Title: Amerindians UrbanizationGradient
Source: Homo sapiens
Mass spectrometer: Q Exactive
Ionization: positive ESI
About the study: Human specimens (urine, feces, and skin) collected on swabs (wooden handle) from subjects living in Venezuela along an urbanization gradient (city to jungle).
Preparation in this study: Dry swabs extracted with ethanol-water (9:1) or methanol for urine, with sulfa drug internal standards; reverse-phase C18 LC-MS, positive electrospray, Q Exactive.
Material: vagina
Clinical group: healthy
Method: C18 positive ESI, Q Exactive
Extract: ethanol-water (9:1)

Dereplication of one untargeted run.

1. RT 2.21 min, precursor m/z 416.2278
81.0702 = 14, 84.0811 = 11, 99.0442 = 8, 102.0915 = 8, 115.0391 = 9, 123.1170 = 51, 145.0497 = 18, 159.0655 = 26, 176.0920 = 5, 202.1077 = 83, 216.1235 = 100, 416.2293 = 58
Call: C20H34NO8+; most likely C20H33NO8 as [M+H]+. No structure assigned. Confidence 0.95.
Assigned peaks: m/z 416.2293 C20H34NO8+ precursor | m/z 216.1235 C10H18NO4+ | m/z 202.1077 C9H16NO4+ | m/z 176.0920 C7H14NO4+ | m/z 159.0655 C7H11O4+ | m/z 145.0497 C6H9O4+ | m/z 123.1170 C9H15+ | m/z 115.0391 C5H7O3+ | m/z 102.0915 C5H12NO+ | m/z 99.0442 C5H7O2+ | m/z 84.0811 C5H10N+ | m/z 81.0702 C6H9+

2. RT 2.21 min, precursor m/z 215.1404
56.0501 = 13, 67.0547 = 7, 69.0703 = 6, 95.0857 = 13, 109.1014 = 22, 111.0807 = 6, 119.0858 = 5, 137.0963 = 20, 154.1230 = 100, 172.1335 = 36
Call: C10H19N2O3+; most likely C10H18N2O3 as [M+H]+. No structure assigned. Confidence 0.93.
Assigned peaks: m/z 172.1335 C9H18NO2+ loss of HNCO | m/z 154.1230 C9H16NO+ loss of CH3NO2 | m/z 137.0963 C9H13O+ loss of CH6N2O2 | m/z 119.0858 C9H11+ loss of CH8N2O3 | m/z 111.0807 C7H11O+ | m/z 109.1014 C8H13+ | m/z 95.0857 C7H11+ | m/z 69.0703 C5H9+ | m/z 67.0547 C5H7+ | m/z 56.0501 C3H6N+
Chance of each structure for C10H18N2O3 [M+H]+: Dethiobiotin, CC1NC(=O)NC1CCCCCC(=O)O: 38% | 2-[1-[(carbamoylamino)methyl]cyclohexyl]acetic acid, NC(=O)NCC1(CC(=O)O)CCCCC1: 4% | other: 58%

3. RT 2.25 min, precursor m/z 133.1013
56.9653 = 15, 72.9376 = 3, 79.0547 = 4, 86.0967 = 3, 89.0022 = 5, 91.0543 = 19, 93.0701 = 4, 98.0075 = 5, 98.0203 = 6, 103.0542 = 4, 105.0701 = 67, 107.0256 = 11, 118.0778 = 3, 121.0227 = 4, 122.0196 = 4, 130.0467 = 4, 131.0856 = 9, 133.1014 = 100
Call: Composition C10H13+; not identified further. Confidence 1.00.
Assigned peaks: m/z 105.0701 C8H9+ loss of C2H4 | m/z 103.0542 C8H7+ loss of C2H6 | m/z 93.0701 C7H9+ loss of C3H4 | m/z 91.0543 C7H7+ loss of C3H6 | m/z 79.0547 C6H7+ loss of C4H6

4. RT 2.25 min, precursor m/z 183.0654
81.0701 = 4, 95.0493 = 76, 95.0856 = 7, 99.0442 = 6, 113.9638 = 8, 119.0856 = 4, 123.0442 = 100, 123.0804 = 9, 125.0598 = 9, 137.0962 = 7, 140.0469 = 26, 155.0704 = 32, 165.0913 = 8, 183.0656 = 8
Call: C9H11O4+; most likely C9H10O4 as [M+H]+. No structure assigned. Confidence 0.96.
Assigned peaks: m/z 183.0656 C9H11O4+ precursor | m/z 155.0704 C8H11O3+ loss of CO | m/z 140.0469 C7H8O3+• | m/z 125.0598 C7H9O2+ loss of C2H2O2 | m/z 123.0442 C7H7O2+ loss of C2H4O2 | m/z 99.0442 C5H7O2+ loss of C4H4O2 | m/z 95.0856 C7H11+ loss of C2O4 | m/z 95.0493 C6H7O+ loss of C3H4O3 | m/z 81.0701 C6H9+
Chance of each structure for C9H10O4 [M+H]+: Syringaldehyde, COc1cc(C=O)cc(OC)c1O: 28% | 5-hydroxy-2,4-dimethoxybenzaldehyde, COc1cc(OC)c(C=O)cc1O: 3% | 4-hydroxy-2,5-dimethoxybenzaldehyde, COc1cc(C=O)c(OC)cc1O: 3% | other: 66%

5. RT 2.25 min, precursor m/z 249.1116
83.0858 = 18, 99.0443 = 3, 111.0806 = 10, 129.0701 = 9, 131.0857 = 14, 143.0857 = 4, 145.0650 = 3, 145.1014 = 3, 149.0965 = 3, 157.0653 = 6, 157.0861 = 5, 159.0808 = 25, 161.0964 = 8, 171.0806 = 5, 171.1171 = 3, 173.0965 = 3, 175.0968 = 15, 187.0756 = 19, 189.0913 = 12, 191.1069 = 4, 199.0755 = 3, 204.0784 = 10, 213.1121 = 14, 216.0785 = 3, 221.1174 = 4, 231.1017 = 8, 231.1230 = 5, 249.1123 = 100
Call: Composition C14H17O4+; not identified further. Confidence 1.00.
Assigned peaks: m/z 249.1123 C14H17O4+ precursor | m/z 231.1017 C14H15O3+ loss of H2O | m/z 221.1174 C13H17O3+ loss of CO | m/z 216.0785 C13H12O3+• | m/z 204.0784 C12H12O3+• | m/z 199.0755 C13H11O2+ loss of CH6O2 | m/z 191.1069 C12H15O2+ loss of C2H2O2 | m/z 189.0913 C12H13O2+ loss of C2H4O2 | m/z 187.0756 C12H11O2+ loss of C2H6O2 | m/z 173.0965 C12H13O+ loss of C2H4O3 | m/z 171.1171 C13H15+ loss of CH2O4 | m/z 171.0806 C12H11O+ loss of C2H6O3 | m/z 161.0964 C11H13O+ loss of C3H4O3 | m/z 159.0808 C11H11O+ loss of C3H6O3 | m/z 157.0861 C8H13O3+ loss of C6H4O | m/z 157.0653 C11H9O+ loss of C3H8O3 | m/z 149.0965 C10H13O+ | m/z 145.1014 C11H13+ | m/z 145.0650 C10H9O+ | m/z 143.0857 C11H11+ | m/z 131.0857 C10H11+ | m/z 129.0701 C10H9+ | m/z 111.0806 C7H11O+ | m/z 99.0443 C5H7O2+ | m/z 83.0858 C6H11+

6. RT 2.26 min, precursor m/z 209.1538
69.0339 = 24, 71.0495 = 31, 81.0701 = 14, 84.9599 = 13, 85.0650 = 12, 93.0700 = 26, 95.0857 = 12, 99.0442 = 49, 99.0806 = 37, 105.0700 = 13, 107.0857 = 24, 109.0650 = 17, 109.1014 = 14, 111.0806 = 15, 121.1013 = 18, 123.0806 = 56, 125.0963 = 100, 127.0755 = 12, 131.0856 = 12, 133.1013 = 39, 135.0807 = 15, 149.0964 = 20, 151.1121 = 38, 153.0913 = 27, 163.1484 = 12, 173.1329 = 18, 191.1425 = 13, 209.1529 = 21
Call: Composition C13H21O2+; not identified further. Confidence 1.00.
Assigned peaks: m/z 209.1529 C13H21O2+ precursor | m/z 191.1425 C13H19O+ loss of H2O | m/z 173.1329 C13H17+ loss of 2 H2O | m/z 163.1484 C12H19+ loss of CH2O2 | m/z 153.0913 C9H13O2+ loss of C4H8 | m/z 151.1121 C10H15O+ loss of C3H6O | m/z 149.0964 C10H13O+ loss of C3H8O | m/z 131.0856 C10H11+ loss of C3H10O2 | m/z 127.0755 C7H11O2+ loss of C6H10 | m/z 111.0806 C7H11O+ loss of C6H10O | m/z 109.1014 C8H13+ | m/z 109.0650 C7H9O+ | m/z 107.0857 C8H11+ | m/z 105.0700 C8H9+ | m/z 99.0806 C6H11O+ | m/z 99.0442 C5H7O2+ | m/z 95.0857 C7H11+ | m/z 93.0700 C7H9+ | m/z 85.0650 C5H9O+ | m/z 81.0701 C6H9+ | m/z 71.0495 C4H7O+ | m/z 69.0339 C4H5O+

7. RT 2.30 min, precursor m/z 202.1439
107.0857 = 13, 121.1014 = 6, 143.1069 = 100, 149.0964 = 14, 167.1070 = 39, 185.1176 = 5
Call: C10H20NO3+; most likely C10H16O3 as [M+NH4]+. No structure assigned. Confidence 0.98.
Assigned peaks: m/z 185.1176 C10H17O3+ loss of NH3 | m/z 167.1070 C10H15O2+ loss of H2O + NH3 | m/z 149.0964 C10H13O+ loss of 2 H2O + NH3 | m/z 143.1069 C8H15O2+ loss of C2H5NO | m/z 107.0857 C8H11+ loss of C2H9NO3

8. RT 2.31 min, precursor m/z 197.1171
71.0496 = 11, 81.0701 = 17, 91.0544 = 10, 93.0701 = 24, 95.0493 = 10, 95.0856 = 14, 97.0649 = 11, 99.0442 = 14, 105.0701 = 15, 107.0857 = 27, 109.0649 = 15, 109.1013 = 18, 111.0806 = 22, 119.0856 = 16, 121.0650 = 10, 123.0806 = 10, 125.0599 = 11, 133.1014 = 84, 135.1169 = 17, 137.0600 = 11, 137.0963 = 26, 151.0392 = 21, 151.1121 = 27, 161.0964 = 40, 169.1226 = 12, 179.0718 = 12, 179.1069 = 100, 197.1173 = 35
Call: C11H16O3, [M+H]+: Loliolide or an isomer (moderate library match). CC12CC(O)CC(C)(C)C1=CC(=O)O2. Belongs to Organoheterocyclic compounds > Benzofurans.
Assigned peaks: m/z 197.1173 C11H17O3+ precursor | m/z 179.1069 C11H15O2+ loss of H2O | m/z 169.1226 C10H17O2+ loss of CO | m/z 161.0964 C11H13O+ loss of 2 H2O | m/z 151.1121 C10H15O+ loss of CH2O2 | m/z 137.0963 C9H13O+ loss of C2H4O2 | m/z 137.0600 C8H9O2+ loss of C3H8O | m/z 135.1169 C10H15+ loss of CH2O3 | m/z 121.0650 C8H9O+ loss of C3H8O2 | m/z 119.0856 C9H11+ loss of C2H6O3 | m/z 109.1013 C8H13+ loss of C3H4O3 | m/z 109.0649 C7H9O+ loss of C4H8O2 | m/z 107.0857 C8H11+ loss of C3H6O3 | m/z 105.0701 C8H9+ loss of C3H8O3 | m/z 99.0442 C5H7O2+ loss of C6H10O | m/z 95.0856 C7H11+ | m/z 95.0493 C6H7O+ | m/z 93.0701 C7H9+ | m/z 91.0544 C7H7+ | m/z 81.0701 C6H9+

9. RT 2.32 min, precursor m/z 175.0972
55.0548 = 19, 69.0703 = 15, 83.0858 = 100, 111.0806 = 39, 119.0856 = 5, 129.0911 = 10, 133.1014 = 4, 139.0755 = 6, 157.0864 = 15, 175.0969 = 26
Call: Neutral formula C8H14O4 ([M+H]+); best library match Suberic acid, SMILES O=C(O)CCCCCCC(=O)O. Lipid shorthand: FA 8:1;O2. May be an in-source fragment of 5.
Assigned peaks: m/z 175.0969 C8H15O4+ precursor | m/z 157.0864 C8H13O3+ loss of H2O | m/z 139.0755 C8H11O2+ loss of 2 H2O | m/z 129.0911 C7H13O2+ loss of CH2O2 | m/z 111.0806 C7H11O+ loss of CH2O2 + H2O | m/z 83.0858 C6H11+ loss of C2H4O4 | m/z 69.0703 C5H9+ | m/z 55.0548 C4H7+

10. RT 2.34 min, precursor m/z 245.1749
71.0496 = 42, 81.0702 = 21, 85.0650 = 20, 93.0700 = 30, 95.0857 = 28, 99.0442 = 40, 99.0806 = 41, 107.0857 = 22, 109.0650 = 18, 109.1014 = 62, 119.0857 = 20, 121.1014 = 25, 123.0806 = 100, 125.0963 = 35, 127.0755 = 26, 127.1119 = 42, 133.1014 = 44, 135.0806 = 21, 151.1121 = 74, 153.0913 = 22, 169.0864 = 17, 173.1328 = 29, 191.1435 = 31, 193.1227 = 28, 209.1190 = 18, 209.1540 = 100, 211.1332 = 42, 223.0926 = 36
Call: C13H25O4+; most likely C13H24O4 as [M+H]+. No structure assigned. Confidence 0.95.
Assigned peaks: m/z 211.1332 C12H19O3+ loss of CH6O | m/z 209.1540 C13H21O2+ loss of 2 H2O | m/z 193.1227 C12H17O2+ loss of CH8O2 | m/z 191.1435 C13H19O+ loss of 3 H2O | m/z 173.1328 C13H17+ loss of H8O4 | m/z 151.1121 C10H15O+ loss of C3H10O3 | m/z 127.1119 C8H15O+ | m/z 127.0755 C7H11O2+ | m/z 119.0857 C9H11+ | m/z 109.1014 C8H13+ | m/z 109.0650 C7H9O+ | m/z 107.0857 C8H11+ | m/z 99.0806 C6H11O+ | m/z 99.0442 C5H7O2+ | m/z 95.0857 C7H11+ | m/z 93.0700 C7H9+ | m/z 85.0650 C5H9O+ | m/z 81.0702 C6H9+ | m/z 71.0496 C4H7O+

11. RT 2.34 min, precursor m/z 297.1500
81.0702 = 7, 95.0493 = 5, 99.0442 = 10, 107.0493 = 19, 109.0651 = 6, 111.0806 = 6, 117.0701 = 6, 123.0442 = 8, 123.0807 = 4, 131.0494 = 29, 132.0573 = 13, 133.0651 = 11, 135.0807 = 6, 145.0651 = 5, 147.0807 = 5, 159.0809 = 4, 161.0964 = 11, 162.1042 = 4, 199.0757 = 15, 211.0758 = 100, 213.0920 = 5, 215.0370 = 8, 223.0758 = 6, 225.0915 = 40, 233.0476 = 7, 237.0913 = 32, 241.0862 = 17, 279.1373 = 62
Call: C19H21O3+; most likely C19H20O3 as [M+H]+. No structure assigned. Confidence 0.97.
Assigned peaks: m/z 279.1373 C19H19O2+ loss of H2O | m/z 241.0862 C15H13O3+ loss of C4H8 | m/z 237.0913 C16H13O2+ loss of C3H8O | m/z 225.0915 C15H13O2+ loss of C4H8O | m/z 223.0758 C15H11O2+ loss of C4H10O | m/z 213.0920 C14H13O2+ loss of C5H8O | m/z 211.0758 C14H11O2+ loss of C5H10O | m/z 199.0757 C13H11O2+ loss of C6H10O | m/z 161.0964 C11H13O+ | m/z 159.0809 C11H11O+ | m/z 147.0807 C10H11O+ | m/z 145.0651 C10H9O+ | m/z 133.0651 C9H9O+ | m/z 132.0573 C9H8O+• | m/z 131.0494 C9H7O+ | m/z 123.0442 C7H7O2+ | m/z 117.0701 C9H9+ | m/z 111.0806 C7H11O+ | m/z 109.0651 C7H9O+ | m/z 107.0493 C7H7O+ | m/z 99.0442 C5H7O2+ | m/z 95.0493 C6H7O+ | m/z 81.0702 C6H9+

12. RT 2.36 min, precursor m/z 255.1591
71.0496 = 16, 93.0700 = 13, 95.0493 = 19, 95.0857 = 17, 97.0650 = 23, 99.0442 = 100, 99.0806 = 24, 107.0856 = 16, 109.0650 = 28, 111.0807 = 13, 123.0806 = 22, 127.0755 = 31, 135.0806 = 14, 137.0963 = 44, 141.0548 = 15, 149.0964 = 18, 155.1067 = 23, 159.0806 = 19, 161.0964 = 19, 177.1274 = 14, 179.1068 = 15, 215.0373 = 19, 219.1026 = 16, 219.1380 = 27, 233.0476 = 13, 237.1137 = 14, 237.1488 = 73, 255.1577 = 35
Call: Composition C14H23O4+; not identified further. Confidence 0.91.
Assigned peaks: m/z 255.1577 C14H23O4+ precursor | m/z 237.1488 C14H21O3+ loss of H2O | m/z 219.1380 C14H19O2+ loss of 2 H2O | m/z 179.1068 C11H15O2+ loss of C3H8O2 | m/z 177.1274 C12H17O+ loss of C2H6O3 | m/z 161.0964 C11H13O+ loss of C3H10O3 | m/z 159.0806 C11H11O+ loss of C3H12O3 | m/z 155.1067 C9H15O2+ | m/z 149.0964 C10H13O+ | m/z 141.0548 C7H9O3+ | m/z 137.0963 C9H13O+ | m/z 127.0755 C7H11O2+ | m/z 111.0807 C7H11O+ | m/z 109.0650 C7H9O+ | m/z 107.0856 C8H11+ | m/z 99.0806 C6H11O+ | m/z 99.0442 C5H7O2+ | m/z 97.0650 C6H9O+ | m/z 95.0857 C7H11+ | m/z 95.0493 C6H7O+ | m/z 93.0700 C7H9+ | m/z 71.0496 C4H7O+

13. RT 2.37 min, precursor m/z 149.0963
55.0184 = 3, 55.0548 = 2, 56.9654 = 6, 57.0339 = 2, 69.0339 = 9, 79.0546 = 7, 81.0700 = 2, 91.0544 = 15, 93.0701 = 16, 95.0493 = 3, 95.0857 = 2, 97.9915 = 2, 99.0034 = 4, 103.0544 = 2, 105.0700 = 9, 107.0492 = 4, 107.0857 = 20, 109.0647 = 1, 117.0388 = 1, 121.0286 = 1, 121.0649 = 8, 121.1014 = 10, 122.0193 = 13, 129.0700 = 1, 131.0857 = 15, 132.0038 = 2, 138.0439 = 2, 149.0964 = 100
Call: Composition C10H13O+; not identified further. Confidence 1.00.
Assigned peaks: m/z 149.0964 C10H13O+ precursor | m/z 131.0857 C10H11+ loss of H2O | m/z 121.0649 C8H9O+ loss of C2H4 | m/z 109.0647 C7H9O+ loss of C3H4 | m/z 107.0857 C8H11+ loss of C2H2O | m/z 107.0492 C7H7O+ loss of C3H6 | m/z 105.0700 C8H9+ loss of C2H4O | m/z 103.0544 C8H7+ loss of C2H6O | m/z 95.0857 C7H11+ loss of C3H2O | m/z 95.0493 C6H7O+ loss of C4H6 | m/z 93.0701 C7H9+ loss of C3H4O | m/z 91.0544 C7H7+ loss of C3H6O | m/z 81.0700 C6H9+ loss of C4H4O | m/z 79.0546 C6H7+ loss of C4H6O | m/z 69.0339 C4H5O+ loss of C6H8 | m/z 57.0339 C3H5O+ loss of C7H8 | m/z 55.0548 C4H7+ loss of C6H6O | m/z 55.0184 C3H3O+ loss of C7H10

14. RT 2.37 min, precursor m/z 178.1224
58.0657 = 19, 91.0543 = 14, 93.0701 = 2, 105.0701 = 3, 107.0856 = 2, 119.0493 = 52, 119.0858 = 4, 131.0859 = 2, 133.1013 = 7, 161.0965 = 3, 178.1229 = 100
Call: Composition C11H16NO+; not identified further. Confidence 1.00.
Assigned peaks: m/z 178.1229 C11H16NO+ precursor | m/z 161.0965 C11H13O+ loss of NH3 | m/z 131.0859 C10H11+ loss of CH5NO | m/z 119.0858 C9H11+ loss of C2H5NO | m/z 119.0493 C8H7O+ loss of C3H9N | m/z 107.0856 C8H11+ loss of C3H5NO | m/z 105.0701 C8H9+ loss of C3H7NO | m/z 93.0701 C7H9+ loss of C4H7NO | m/z 91.0543 C7H7+ loss of C4H9NO | m/z 58.0657 C3H8N+
Chance of each structure for C11H16NO [M]+: (2-formylphenyl)methyl-trimethylazanium, C[N+](C)(C)Cc1ccccc1C=O: 16% | trimethyl(phenacyl)azanium, C[N+](C)(C)CC(=O)c1ccccc1: 9% | (3-formylphenyl)methyl-trimethylazanium, C[N+](C)(C)Cc1cccc(C=O)c1: 6% | other: 69%

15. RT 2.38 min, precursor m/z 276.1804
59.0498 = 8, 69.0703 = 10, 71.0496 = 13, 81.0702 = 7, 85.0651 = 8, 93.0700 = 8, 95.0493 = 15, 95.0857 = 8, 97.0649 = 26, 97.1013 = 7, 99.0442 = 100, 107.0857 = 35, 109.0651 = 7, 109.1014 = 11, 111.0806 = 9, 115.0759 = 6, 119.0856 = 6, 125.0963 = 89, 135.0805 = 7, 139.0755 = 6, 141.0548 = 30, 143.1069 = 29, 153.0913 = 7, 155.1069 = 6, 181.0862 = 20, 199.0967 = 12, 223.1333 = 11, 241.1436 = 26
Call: C13H26NO5+; most likely C13H22O5 as [M+NH4]+. No structure assigned. Confidence 0.98.
Assigned peaks: m/z 241.1436 C13H21O4+ loss of H2O + NH3 | m/z 223.1333 C13H19O3+ loss of 2 H2O + NH3 | m/z 199.0967 C10H15O4+ loss of C3H11NO | m/z 181.0862 C10H13O3+ loss of C3H13NO2 | m/z 155.1069 C9H15O2+ | m/z 143.1069 C8H15O2+ | m/z 141.0548 C7H9O3+ | m/z 139.0755 C8H11O2+ | m/z 119.0856 C9H11+ | m/z 115.0759 C6H11O2+ | m/z 111.0806 C7H11O+ | m/z 109.1014 C8H13+ | m/z 109.0651 C7H9O+ | m/z 107.0857 C8H11+ | m/z 99.0442 C5H7O2+ | m/z 97.1013 C7H13+ | m/z 97.0649 C6H9O+ | m/z 95.0857 C7H11+ | m/z 95.0493 C6H7O+ | m/z 93.0700 C7H9+ | m/z 85.0651 C5H9O+ | m/z 81.0702 C6H9+ | m/z 71.0496 C4H7O+ | m/z 69.0703 C5H9+ | m/z 59.0498 C3H7O+

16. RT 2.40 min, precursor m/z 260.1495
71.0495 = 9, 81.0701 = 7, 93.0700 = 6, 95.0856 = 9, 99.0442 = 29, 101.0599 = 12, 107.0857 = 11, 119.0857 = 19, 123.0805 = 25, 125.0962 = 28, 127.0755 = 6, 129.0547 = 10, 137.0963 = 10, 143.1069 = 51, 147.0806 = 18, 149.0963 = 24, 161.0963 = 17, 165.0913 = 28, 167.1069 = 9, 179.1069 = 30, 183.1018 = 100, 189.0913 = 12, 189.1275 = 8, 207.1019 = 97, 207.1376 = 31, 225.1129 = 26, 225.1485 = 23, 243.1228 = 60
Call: C12H22NO5+; most likely C12H18O5 as [M+NH4]+. No structure assigned. Confidence 0.99.
Assigned peaks: m/z 243.1228 C12H19O5+ loss of NH3 | m/z 225.1129 C12H17O4+ loss of H2O + NH3 | m/z 207.1019 C12H15O3+ loss of 2 H2O + NH3 | m/z 189.0913 C12H13O2+ loss of H9NO3 | m/z 183.1018 C10H15O3+ loss of C2H7NO2 | m/z 179.1069 C11H15O2+ loss of CH7NO3 | m/z 167.1069 C10H15O2+ loss of C2H7NO3 | m/z 165.0913 C10H13O2+ loss of C2H9NO3 | m/z 161.0963 C11H13O+ loss of CH9NO4 | m/z 149.0963 C10H13O+ | m/z 147.0806 C10H11O+ | m/z 143.1069 C8H15O2+ | m/z 137.0963 C9H13O+ | m/z 129.0547 C6H9O3+ | m/z 127.0755 C7H11O2+ | m/z 119.0857 C9H11+ | m/z 107.0857 C8H11+ | m/z 101.0599 C5H9O2+ | m/z 99.0442 C5H7O2+ | m/z 95.0856 C7H11+ | m/z 93.0700 C7H9+ | m/z 81.0701 C6H9+ | m/z 71.0495 C4H7O+

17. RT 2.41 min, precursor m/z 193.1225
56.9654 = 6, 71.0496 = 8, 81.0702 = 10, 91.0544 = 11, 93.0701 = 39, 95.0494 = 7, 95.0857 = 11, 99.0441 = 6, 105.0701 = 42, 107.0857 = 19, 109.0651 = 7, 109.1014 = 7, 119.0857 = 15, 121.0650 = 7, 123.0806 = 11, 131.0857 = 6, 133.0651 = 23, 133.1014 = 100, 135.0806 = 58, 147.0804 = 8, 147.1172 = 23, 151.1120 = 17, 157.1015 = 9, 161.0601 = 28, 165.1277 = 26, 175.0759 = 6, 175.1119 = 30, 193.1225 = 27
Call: Composition C12H17O2+; not identified further. Confidence 1.00.
Assigned peaks: m/z 193.1225 C12H17O2+ precursor | m/z 175.1119 C12H15O+ loss of H2O | m/z 165.1277 C11H17O+ loss of CO | m/z 157.1015 C12H13+ loss of 2 H2O | m/z 151.1120 C10H15O+ loss of C2H2O | m/z 147.1172 C11H15+ loss of CH2O2 | m/z 147.0804 C10H11O+ loss of C2H6O | m/z 133.0651 C9H9O+ loss of C3H8O | m/z 131.0857 C10H11+ loss of C2H6O2 | m/z 121.0650 C8H9O+ loss of C4H8O | m/z 119.0857 C9H11+ loss of C3H6O2 | m/z 109.1014 C8H13+ loss of C4H4O2 | m/z 109.0651 C7H9O+ loss of C5H8O | m/z 107.0857 C8H11+ loss of C4H6O2 | m/z 105.0701 C8H9+ loss of C4H8O2 | m/z 99.0441 C5H7O2+ loss of C7H10 | m/z 95.0857 C7H11+ loss of C5H6O2 | m/z 95.0494 C6H7O+ loss of C6H10O | m/z 93.0701 C7H9+ | m/z 91.0544 C7H7+ | m/z 81.0702 C6H9+ | m/z 71.0496 C4H7O+

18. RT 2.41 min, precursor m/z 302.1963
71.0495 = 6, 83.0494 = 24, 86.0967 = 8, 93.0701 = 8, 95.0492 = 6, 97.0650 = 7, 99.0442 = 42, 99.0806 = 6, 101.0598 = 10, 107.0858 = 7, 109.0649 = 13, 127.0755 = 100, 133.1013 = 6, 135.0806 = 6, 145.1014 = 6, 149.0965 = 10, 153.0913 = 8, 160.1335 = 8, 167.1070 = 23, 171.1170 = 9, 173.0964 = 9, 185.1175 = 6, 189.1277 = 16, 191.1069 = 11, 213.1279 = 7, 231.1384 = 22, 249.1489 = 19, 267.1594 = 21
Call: C15H28NO5+; most likely C15H24O5 as [M+NH4]+. No structure assigned. Confidence 0.99.
Assigned peaks: m/z 267.1594 C15H23O4+ loss of H2O + NH3 | m/z 249.1489 C15H21O3+ loss of 2 H2O + NH3 | m/z 231.1384 C15H19O2+ loss of H9NO3 | m/z 213.1279 C15H17O+ loss of H11NO4 | m/z 191.1069 C12H15O2+ | m/z 189.1277 C13H17O+ | m/z 185.1175 C10H17O3+ | m/z 173.0964 C12H13O+ | m/z 171.1170 C13H15+ | m/z 167.1070 C10H15O2+ | m/z 160.1335 C8H18NO2+ | m/z 153.0913 C9H13O2+ | m/z 149.0965 C10H13O+ | m/z 145.1014 C11H13+ | m/z 127.0755 C7H11O2+ | m/z 109.0649 C7H9O+ | m/z 107.0858 C8H11+ | m/z 101.0598 C5H9O2+ | m/z 99.0806 C6H11O+ | m/z 99.0442 C5H7O2+ | m/z 97.0650 C6H9O+ | m/z 95.0492 C6H7O+ | m/z 93.0701 C7H9+ | m/z 83.0494 C5H7O+ | m/z 71.0495 C4H7O+
Chance of each structure for C15H24O5 [M+NH4]+: 14-hydroxypentadecane-2,5,8,11-tetrone, CC(=O)CCC(=O)CCC(=O)CCC(=O)CCC(C)O: 15% | other: 85%

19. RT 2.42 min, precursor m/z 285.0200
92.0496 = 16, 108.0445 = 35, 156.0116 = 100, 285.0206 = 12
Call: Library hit: Sulfachloropyridazine; C10H9ClN4O2S; [M+H]+; Nc1ccc(S(=O)(=O)Nc2ccc(Cl)nn2)cc1. The isomer Sulfaclozine (Nc1ccc(S(=O)(=O)Nc2cncc(Cl)n2)cc1) fits about as well. Belongs to Benzenoids / Benzene and substituted derivatives.
Assigned peaks: m/z 285.0206 C10H10ClN4O2S+ precursor | m/z 156.0116 C6H6NO2S+ | m/z 108.0445 C6H6NO+ | m/z 92.0496 C6H6N+

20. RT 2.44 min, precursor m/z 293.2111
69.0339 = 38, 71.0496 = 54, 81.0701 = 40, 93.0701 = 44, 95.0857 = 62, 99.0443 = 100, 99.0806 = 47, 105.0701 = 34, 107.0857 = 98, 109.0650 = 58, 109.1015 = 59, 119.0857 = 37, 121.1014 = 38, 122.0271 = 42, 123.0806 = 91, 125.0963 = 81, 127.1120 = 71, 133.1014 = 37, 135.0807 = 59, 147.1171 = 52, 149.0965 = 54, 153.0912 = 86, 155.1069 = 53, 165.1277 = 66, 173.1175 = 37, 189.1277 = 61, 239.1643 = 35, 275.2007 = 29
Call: Composition C18H29O3+; not identified further. Confidence 1.00.
Assigned peaks: m/z 275.2007 C18H27O2+ loss of H2O | m/z 239.1643 C14H23O3+ loss of C4H6 | m/z 189.1277 C13H17O+ | m/z 173.1175 C9H17O3+ | m/z 165.1277 C11H17O+ | m/z 155.1069 C9H15O2+ | m/z 153.0912 C9H13O2+ | m/z 149.0965 C10H13O+ | m/z 147.1171 C11H15+ | m/z 127.1120 C8H15O+ | m/z 119.0857 C9H11+ | m/z 109.1015 C8H13+ | m/z 109.0650 C7H9O+ | m/z 107.0857 C8H11+ | m/z 105.0701 C8H9+ | m/z 99.0806 C6H11O+ | m/z 99.0443 C5H7O2+ | m/z 95.0857 C7H11+ | m/z 93.0701 C7H9+ | m/z 81.0701 C6H9+ | m/z 71.0496 C4H7O+ | m/z 69.0339 C4H5O+

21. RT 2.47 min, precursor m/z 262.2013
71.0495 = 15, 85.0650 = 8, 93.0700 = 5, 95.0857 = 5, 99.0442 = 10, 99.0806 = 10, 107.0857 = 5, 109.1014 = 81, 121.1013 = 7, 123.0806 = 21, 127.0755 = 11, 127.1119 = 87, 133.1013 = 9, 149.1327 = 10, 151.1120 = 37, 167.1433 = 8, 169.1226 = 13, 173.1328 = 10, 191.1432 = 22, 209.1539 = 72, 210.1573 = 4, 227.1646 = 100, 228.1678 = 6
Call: C13H28NO4+; most likely C13H24O4 as [M+NH4]+. No structure assigned. Confidence 0.99.
Assigned peaks: m/z 227.1646 C13H23O3+ loss of H2O + NH3 | m/z 209.1539 C13H21O2+ loss of 2 H2O + NH3 | m/z 191.1432 C13H19O+ loss of H9NO3 | m/z 173.1328 C13H17+ loss of H11NO4 | m/z 169.1226 C10H17O2+ loss of C3H11NO2 | m/z 167.1433 C11H19O+ loss of C2H9NO3 | m/z 151.1120 C10H15O+ | m/z 149.1327 C11H17+ | m/z 127.1119 C8H15O+ | m/z 127.0755 C7H11O2+ | m/z 109.1014 C8H13+ | m/z 107.0857 C8H11+ | m/z 99.0806 C6H11O+ | m/z 99.0442 C5H7O2+ | m/z 95.0857 C7H11+ | m/z 93.0700 C7H9+ | m/z 85.0650 C5H9O+ | m/z 71.0495 C4H7O+
Chance of each structure for C13H24O4 [M+NH4]+: CC(=O)CCC(O)C1(C)CCC(C(C)(C)O)O1: 11% | other: 89%

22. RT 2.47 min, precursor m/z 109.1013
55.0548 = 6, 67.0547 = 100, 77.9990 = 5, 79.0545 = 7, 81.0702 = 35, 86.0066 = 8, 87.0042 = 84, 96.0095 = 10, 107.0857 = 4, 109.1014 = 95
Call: Composition C8H13+; not identified further. Confidence 1.00.
Assigned peaks: m/z 109.1014 C8H13+ precursor | m/z 81.0702 C6H9+ loss of C2H4 | m/z 79.0545 C6H7+ loss of C2H6 | m/z 67.0547 C5H7+ loss of C3H6 | m/z 55.0548 C4H7+ loss of C4H6
